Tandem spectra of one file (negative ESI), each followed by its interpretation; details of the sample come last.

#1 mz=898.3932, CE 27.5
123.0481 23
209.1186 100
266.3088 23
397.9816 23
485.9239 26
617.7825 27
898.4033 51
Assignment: Unknown.

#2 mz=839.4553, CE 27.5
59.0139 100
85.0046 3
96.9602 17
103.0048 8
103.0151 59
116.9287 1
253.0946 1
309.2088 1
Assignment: Unassigned.

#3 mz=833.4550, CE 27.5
59.0138 55 C2H3O2-
71.0139 34 C3H3O2-
73.0295 11 C3H5O2-
83.0142 5 C4H3O2-
85.0297 12 C4H5O2-
89.0247 18 C3H5O3-
101.0245 21 C4H5O3-
103.0399 5 C4H7O3-
113.0245 15 C5H5O3-
119.0355 5 C4H7O4-
150.0328 6
163.0615 8 C6H11O5-
205.0713 5 C8H13O6-
247.0823 5 C10H15O7-
629.2279 5
713.2309 5
773.4334 100 C39H65O15-
774.4390 13
Assignment: Composition C41H69O17-; not identified further.

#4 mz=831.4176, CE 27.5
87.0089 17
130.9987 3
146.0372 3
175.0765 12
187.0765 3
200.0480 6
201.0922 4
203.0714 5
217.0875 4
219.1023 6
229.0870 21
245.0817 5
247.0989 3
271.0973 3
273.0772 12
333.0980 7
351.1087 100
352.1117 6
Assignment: Unassigned.

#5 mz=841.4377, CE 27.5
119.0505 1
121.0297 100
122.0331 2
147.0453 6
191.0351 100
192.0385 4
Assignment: Not annotated.

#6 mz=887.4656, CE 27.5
71.0138 7 C3H3O2-
73.0295 2
83.0139 1
85.0296 5 C4H5O2-
89.0245 1
95.0137 1
101.0245 6 C4H5O3-
113.0246 5 C5H5O3-
125.0247 3
161.0456 2
169.0140 2
300.9992 7
467.0363 15
503.3381 5 C30H47O6-
665.3912 100 C36H57O11-
666.3942 7
679.3662 2
707.4017 8 C38H59O12-
Assignment: Likely formula C42H68O16 ([M+CH3COO]-, ion C44H71O18-).

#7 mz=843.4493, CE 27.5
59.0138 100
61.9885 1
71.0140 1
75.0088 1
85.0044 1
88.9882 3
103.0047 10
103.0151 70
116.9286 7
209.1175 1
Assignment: No annotation.

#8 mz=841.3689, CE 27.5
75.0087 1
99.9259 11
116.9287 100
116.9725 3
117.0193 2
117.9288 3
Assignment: Not annotated.

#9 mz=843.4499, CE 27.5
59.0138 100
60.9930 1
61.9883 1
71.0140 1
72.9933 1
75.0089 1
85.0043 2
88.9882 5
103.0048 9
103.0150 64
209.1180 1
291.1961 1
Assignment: No annotation.

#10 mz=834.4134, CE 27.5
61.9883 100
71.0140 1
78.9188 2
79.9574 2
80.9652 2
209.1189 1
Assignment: Unknown.

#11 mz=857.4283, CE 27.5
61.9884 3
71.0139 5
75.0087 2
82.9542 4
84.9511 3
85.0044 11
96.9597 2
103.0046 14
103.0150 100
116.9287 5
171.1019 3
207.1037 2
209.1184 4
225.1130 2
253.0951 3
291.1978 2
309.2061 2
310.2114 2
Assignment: Not annotated.

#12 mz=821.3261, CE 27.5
59.0138 36 C2H3O2-
71.0138 13 C3H3O2-
89.0244 10 C3H5O3-
101.0245 9 C4H5O3-
122.0613 9 C7H8NO-
134.0613 24 C8H8NO-
253.0988 9 C15H13N2O2-
279.1140 6 C17H15N2O2-
295.1087 11 C17H15N2O3-
307.1094 10 C18H15N2O3-
321.0893 6
638.2361 7 C32H36N3O11-
666.2311 100 C33H36N3O12-
667.2353 12
698.2571 80 C34H40N3O13-
699.2598 8
771.2899 11 C40H43N4O12-
789.2971 14 C40H45N4O13-
Assignment: Likely formula C41H50N4O14 ([M-H]-, ion C41H49N4O14-). Likely class: Tetrapyrroles and derivatives.
Structure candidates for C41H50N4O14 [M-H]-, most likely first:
  C=CC1=C(C)C(C(O)c2[nH]c(C3c4[nH]c(Cc5[nH]c(C=O)c(C)c5CCOC5OC(CO)C(O)C(O)C5O)c(C)c4C(=O)C3C(=O)OC)c(CCC(=O)O)c2C)NC1=O (in silico), p=0.11
  none of these, p=0.89

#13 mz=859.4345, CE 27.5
61.9883 15
71.0139 54 C3H3O2-
73.0296 16 C3H5O2-
83.0139 8 C4H3O2-
85.0296 30 C4H5O2-
89.0245 23 C3H5O3-
95.0141 7 C5H3O2-
96.9602 6
101.0246 36 C4H5O3-
113.0246 26 C5H5O3-
119.0349 7 C4H7O4-
125.0241 4
161.0458 7 C6H9O5-
755.4231 100 C39H63O14-
756.4267 6
773.4338 75 C39H65O15-
774.4375 5
815.4443 49 C41H67O16-
Assignment: Composition C42H67O18-; not identified further. Likely class: Steroids and steroid derivatives.

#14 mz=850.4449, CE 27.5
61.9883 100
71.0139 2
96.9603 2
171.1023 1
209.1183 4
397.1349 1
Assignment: Not annotated.

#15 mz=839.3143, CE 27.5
61.9884 72
69.0991 11
136.0170 11 C7H4O3-•
137.0247 25 C7H5O3-
149.0246 24 C8H5O3-
150.0324 75 C8H6O3-•
151.0403 21 C8H7O3-
165.0195 100 C8H5O4-
165.0558 71 C9H9O3-
166.0273 14 C8H6O4-•
179.0350 18 C9H7O4-
180.0430 58 C9H8O4-•
181.0509 32 C9H9O4-
195.0664 100 C10H11O4-
225.0769 48 C11H13O5-
417.1557 17 C22H25O8-
565.2088 18 C31H33O10-
595.2188 17 C32H35O11-
Assignment: Composition C43H51O17-; not identified further. Likely class: Furanoid lignans.

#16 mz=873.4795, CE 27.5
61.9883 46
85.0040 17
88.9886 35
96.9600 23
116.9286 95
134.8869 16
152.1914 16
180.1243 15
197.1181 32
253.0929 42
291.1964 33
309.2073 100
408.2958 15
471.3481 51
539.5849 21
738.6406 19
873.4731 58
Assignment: No annotation.

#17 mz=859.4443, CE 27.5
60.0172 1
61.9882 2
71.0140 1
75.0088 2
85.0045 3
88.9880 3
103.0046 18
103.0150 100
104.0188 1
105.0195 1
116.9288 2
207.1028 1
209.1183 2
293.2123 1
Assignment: No confident match or formula.

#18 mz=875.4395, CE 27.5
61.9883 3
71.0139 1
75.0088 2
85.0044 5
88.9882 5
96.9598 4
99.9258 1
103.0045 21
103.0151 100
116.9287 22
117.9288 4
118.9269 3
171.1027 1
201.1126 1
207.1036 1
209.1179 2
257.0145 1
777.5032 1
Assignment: No confident match or formula.

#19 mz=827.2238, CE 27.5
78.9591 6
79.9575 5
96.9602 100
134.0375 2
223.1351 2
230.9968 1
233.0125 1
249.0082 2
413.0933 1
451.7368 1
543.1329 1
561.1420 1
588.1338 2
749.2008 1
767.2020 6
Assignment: No confident match or formula.

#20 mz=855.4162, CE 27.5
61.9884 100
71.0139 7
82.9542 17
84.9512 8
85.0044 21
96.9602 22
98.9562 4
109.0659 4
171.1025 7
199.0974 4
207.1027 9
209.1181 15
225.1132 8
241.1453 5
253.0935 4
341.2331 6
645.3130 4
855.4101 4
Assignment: Not annotated.

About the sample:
Study organism: Stachyurus yunnanensis
Mass spectrometer: Q Exactive
Dataset: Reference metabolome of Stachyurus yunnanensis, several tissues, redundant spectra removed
